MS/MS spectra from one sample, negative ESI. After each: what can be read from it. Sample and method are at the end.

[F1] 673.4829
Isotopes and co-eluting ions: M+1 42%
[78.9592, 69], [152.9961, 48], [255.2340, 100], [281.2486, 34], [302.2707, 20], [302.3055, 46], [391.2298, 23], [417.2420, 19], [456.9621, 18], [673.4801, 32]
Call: [M-H]- of PA 16:0_18:1, C37H71O8P (rule-based lipid annotation). Double-bond positions are not determined. Elutes at 16.6 min. Energy setting: 40.
Fragment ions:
78.9592 = O3P-
152.9961 = C3H6O5P-
255.2340 = C16H31O2-
281.2486 = C18H33O2-
417.2420 = C21H38O6P-
673.4801 = C37H70O8P- precursor

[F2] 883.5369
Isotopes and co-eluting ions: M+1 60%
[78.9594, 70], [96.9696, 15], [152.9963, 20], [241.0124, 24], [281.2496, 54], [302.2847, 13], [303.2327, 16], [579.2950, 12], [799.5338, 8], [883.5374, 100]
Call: [M-H]- of PI 18:1_20:4, C47H81O13P (rule-based lipid annotation). Elutes at 16.8 min. Energy setting: 40.
Fragment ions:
78.9594 = O3P-
96.9696 = H2O4P-
152.9963 = C3H6O5P-
241.0124 = C6H10O8P-
281.2496 = C18H33O2-
579.2950 = C27H48O11P-
883.5374 = C47H80O13P- precursor

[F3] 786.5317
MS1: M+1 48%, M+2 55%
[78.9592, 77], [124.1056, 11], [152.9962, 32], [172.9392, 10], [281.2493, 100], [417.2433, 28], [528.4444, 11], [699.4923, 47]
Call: Ion C42H77NO10P-, likely [M-H]- of C42H78NO10P; structure open. Class: Glycerophospholipids. Elutes at 16.5 min. Energy setting: 40.
Fragment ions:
78.9592 = O3P-
152.9962 = C3H6O5P-
281.2493 = C18H33O2-
417.2433 = C21H38O6P-
528.4444 = C34H58NO3-

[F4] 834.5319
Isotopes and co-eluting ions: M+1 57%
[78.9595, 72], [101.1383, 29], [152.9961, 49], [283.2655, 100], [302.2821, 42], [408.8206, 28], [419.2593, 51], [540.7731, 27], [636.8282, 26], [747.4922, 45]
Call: Ion C46H77NO10P-, likely [M-H]- of C46H78NO10P; structure open. Class: Glycerophospholipids. Elutes at 16.8 min. Energy setting: 40.
Fragment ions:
78.9595 = O3P-
152.9961 = C3H6O5P-
283.2655 = C18H35O2-

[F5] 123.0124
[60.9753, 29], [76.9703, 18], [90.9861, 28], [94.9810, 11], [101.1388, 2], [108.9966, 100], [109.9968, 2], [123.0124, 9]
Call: Tentative composition C3H7O3S-. Elutes at 16.5 min. Energy setting: 40.
Fragment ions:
60.9753 = CHOS- loss of C2H6O2
76.9703 = CHO2S- loss of C2H6O
90.9861 = C2H3O2S- loss of CH4O
94.9810 = CH3O3S- loss of C2H4
108.9966 = C2H5O3S- loss of CH2
123.0124 = C3H7O3S- precursor

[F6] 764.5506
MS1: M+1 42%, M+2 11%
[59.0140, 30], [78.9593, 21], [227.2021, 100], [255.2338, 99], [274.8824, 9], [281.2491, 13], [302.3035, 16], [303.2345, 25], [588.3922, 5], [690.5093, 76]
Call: Lipid PC 30:0 (C38H76NO8P, [M+CH3COO]-); chains and positions are not fixed. Elutes at 16.5 min. Energy setting: 40.
Fragment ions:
59.0140 = C2H3O2-
78.9593 = O3P-
227.2021 = C14H27O2-
255.2338 = C16H31O2-
281.2491 = C18H33O2-
303.2345 = C20H31O2-
690.5093 = C37H73NO8P- loss of C3H6O2

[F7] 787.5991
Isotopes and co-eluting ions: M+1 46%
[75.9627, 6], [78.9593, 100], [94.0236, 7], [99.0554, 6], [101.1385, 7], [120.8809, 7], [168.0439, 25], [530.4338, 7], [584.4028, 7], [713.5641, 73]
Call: Lipid SM 36:2;O2 (C41H81N2O6P, [M+CH3COO]-); chains and positions are not fixed. Elutes at 16.8 min. Energy setting: 40.
Fragment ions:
78.9593 = O3P-
168.0439 = C4H11NO4P-
713.5641 = C40H78N2O6P- loss of C3H6O2

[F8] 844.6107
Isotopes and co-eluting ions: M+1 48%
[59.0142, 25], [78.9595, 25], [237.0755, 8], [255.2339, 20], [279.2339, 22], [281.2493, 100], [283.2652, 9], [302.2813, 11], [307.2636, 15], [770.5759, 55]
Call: PC 18:1_18:1, C44H84NO8P, [M+CH3COO]-; phosphatidylcholine by its class-specific fragments. Elutes at 16.8 min. Energy setting: 40.
Fragment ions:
59.0142 = C2H3O2-
78.9595 = O3P-
255.2339 = C16H31O2-
279.2339 = C18H31O2-
281.2493 = C18H33O2-
283.2652 = C18H35O2-

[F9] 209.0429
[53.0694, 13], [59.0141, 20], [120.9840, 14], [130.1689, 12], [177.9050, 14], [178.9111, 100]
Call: Unassigned. Elutes at 16.7 min. Energy setting: 40.

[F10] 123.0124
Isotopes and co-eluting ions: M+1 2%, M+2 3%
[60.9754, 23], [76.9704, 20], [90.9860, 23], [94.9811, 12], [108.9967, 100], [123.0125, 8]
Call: Tentative composition C3H7O3S-. Elutes at 16.7 min. Energy setting: 40.
Fragment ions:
60.9754 = CHOS- loss of C2H6O2
76.9704 = CHO2S- loss of C2H6O
90.9860 = C2H3O2S- loss of CH4O
94.9811 = CH3O3S- loss of C2H4
108.9967 = C2H5O3S- loss of CH2
123.0125 = C3H7O3S- precursor

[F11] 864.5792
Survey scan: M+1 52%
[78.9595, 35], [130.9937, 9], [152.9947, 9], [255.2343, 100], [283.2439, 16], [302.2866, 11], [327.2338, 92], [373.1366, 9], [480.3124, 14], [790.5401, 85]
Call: Lipid: PC 16:0_22:6 (C46H80NO8P, [M+CH3COO]-). Chain lengths come from the fragments; sn-positions and double-bond positions are open. Elutes at 16.7 min. Energy setting: 40.
Fragment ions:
78.9595 = O3P-
255.2343 = C16H31O2-
283.2439 = C21H31-
302.2866 = C21H36N-
327.2338 = C22H31O2-
790.5401 = C45H77NO8P- loss of C3H6O2

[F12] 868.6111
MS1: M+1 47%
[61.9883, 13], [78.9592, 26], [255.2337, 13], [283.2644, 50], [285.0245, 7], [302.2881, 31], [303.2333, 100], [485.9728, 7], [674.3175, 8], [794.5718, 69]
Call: PC 18:0_20:4, C46H84NO8P, [M+CH3COO]-; phosphatidylcholine by its class-specific fragments. Elutes at 16.6 min. Energy setting: 40.
Fragment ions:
78.9592 = O3P-
255.2337 = C16H31O2-
283.2644 = C18H35O2-
303.2333 = C20H31O2-
794.5718 = C45H81NO8P- loss of C3H6O2

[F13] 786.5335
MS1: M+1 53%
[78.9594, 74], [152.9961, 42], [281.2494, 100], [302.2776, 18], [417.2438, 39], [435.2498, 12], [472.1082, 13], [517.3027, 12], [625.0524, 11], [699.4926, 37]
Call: Tentative: PS 18:1_18:1 (C42H78NO10P, [M-H]-). Double-bond positions are not determined. Belongs to phosphatidylserine. Elutes at 16.5 min. Energy setting: 40.
Fragment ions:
78.9594 = O3P-
152.9961 = C3H6O5P-
281.2494 = C18H33O2-
417.2438 = C28H33O3-

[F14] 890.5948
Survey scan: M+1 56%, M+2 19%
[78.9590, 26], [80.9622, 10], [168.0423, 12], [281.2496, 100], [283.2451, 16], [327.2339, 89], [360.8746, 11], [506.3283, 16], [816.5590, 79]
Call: Fragments are those of a phosphatidylcholine. Mass fits PC 18:1_22:6, C48H82NO8P, as [M+CH3COO]-. Chain lengths come from the fragments; sn-positions and double-bond positions are open. Elutes at 16.8 min. Energy setting: 40.
Fragment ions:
78.9590 = O3P-
168.0423 = C8H8O4-•
281.2496 = C18H33O2-
327.2339 = C22H31O2-
816.5590 = C47H79NO8P- loss of C3H6O2

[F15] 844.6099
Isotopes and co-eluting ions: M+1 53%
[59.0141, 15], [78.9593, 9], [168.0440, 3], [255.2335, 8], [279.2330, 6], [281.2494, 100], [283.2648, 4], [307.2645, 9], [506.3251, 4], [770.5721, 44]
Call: [M+CH3COO]- of PC 18:1_18:1, C44H84NO8P (rule-based lipid annotation). Elutes at 16.6 min. Energy setting: 40.
Fragment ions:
59.0141 = C2H3O2-
78.9593 = O3P-
255.2335 = C16H31O2-
279.2330 = C18H31O2-
281.2494 = C18H33O2-
307.2645 = C20H35O2-
770.5721 = C43H81NO8P- loss of C3H6O2

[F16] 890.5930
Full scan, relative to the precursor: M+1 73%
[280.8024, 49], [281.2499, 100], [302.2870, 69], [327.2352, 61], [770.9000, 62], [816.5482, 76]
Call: Ion C50H85NO10P-, likely [M+CH3COO]- of C48H82NO8P; structure open. Class: Glycerophospholipids. Elutes at 16.9 min. Energy setting: 40.
Fragment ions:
281.2499 = C18H33O2-
302.2870 = C21H36N-

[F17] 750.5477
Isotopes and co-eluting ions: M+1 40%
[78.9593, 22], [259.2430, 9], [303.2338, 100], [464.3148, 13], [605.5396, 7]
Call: Ion C43H77NO7P-, likely [M-H]- of C43H78NO7P; structure open. Class: Glycerophospholipids. Elutes at 16.7 min. Energy setting: 40.
Fragment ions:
78.9593 = O3P-
259.2430 = C19H31-
303.2338 = C20H31O2-
464.3148 = C23H47NO6P-

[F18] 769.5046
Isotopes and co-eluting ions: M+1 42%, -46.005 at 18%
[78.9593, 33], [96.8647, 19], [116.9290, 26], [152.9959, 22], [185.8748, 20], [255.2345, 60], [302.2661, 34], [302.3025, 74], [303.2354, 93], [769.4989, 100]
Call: phosphatidylglycerol (or its isomer BMP); PG 16:0_20:4; C42H75O10P; [M-H]-. Double-bond positions are not determined. Elutes at 16.4 min. Energy setting: 40.
Fragment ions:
78.9593 = O3P-
152.9959 = C3H6O5P-
255.2345 = C16H31O2-
769.4989 = C42H74O10P- precursor

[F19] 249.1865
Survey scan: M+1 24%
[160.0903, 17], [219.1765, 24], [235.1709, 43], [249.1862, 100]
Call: Ion C16H25O2-, likely [M-H]- of C16H26O2; structure open. Class: Benzene and substituted derivatives. Elutes at 16.5 min. Energy setting: 40.
Fragment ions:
160.0903 = C11H12O-•
219.1765 = C15H23O- loss of CH2O
235.1709 = C15H23O2- loss of CH2
249.1862 = C16H25O2- precursor
Chance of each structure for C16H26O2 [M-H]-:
2,6-ditert-butyl-4-(methoxymethyl)phenol, COCc1cc(C(C)(C)C)c(O)c(C(C)(C)C)c1: 0.28
4-(methoxymethyl)-2,6-bis(2-methylpropyl)phenol, COCc1cc(CC(C)C)c(O)c(CC(C)C)c1: 0.06
Cc1cc(C(C)(C)CC(C)(C)C)cc(CO)c1O: 0.06
2,6-di(butan-2-yl)-4-(methoxymethyl)phenol, CCC(C)c1cc(COC)cc(C(C)CC)c1O: 0.04
something else: 0.56

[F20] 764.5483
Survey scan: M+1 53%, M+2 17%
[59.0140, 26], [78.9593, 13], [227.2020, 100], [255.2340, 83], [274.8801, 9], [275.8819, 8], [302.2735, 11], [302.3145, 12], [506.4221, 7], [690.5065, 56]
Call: Lipid: PC 14:0_16:0 (C38H76NO8P, [M+CH3COO]-). Elutes at 16.4 min. Energy setting: 40.
Fragment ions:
59.0140 = C2H3O2-
78.9593 = O3P-
227.2020 = C14H27O2-
255.2340 = C16H31O2-
506.4221 = C31H56NO4-

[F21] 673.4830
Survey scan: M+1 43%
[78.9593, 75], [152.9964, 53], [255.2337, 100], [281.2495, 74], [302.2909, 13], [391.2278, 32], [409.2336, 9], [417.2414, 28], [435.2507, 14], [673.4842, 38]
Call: phosphatidic acid; PA 16:0_18:1; C37H71O8P; [M-H]-. Double-bond positions are not determined. Elutes at 16.4 min. Energy setting: 40.
Fragment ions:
78.9593 = O3P-
152.9964 = C3H6O5P-
255.2337 = C16H31O2-
281.2495 = C18H33O2-
391.2278 = C19H36O6P-
417.2414 = C21H38O6P-
673.4842 = C37H70O8P- precursor

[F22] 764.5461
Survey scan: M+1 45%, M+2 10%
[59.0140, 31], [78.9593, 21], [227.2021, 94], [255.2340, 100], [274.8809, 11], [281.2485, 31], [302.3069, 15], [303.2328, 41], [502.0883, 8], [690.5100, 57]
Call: phosphatidylcholine; PC 14:0_16:0; C38H76NO8P; [M+CH3COO]-. Elutes at 16.5 min. Energy setting: 40.
Fragment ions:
59.0140 = C2H3O2-
78.9593 = O3P-
227.2021 = C14H27O2-
255.2340 = C16H31O2-
281.2485 = C18H33O2-
302.3069 = C18H40NO2-
690.5100 = C37H73NO8P- loss of C3H6O2

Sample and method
MS platform: Thermo Q Exactive HF hybrid Orbitrap
Run type: pooled QC
Sample metadata: chromatography: Reversed phase; Thermo Hypersil GOLD aQ (100 x 2.1mm,1.9um); material: Brain cortex
Data set: Metabolic analysis of Anterior Cingulate Cortex in two Autism Spectrum Disorder mouse models
Accession: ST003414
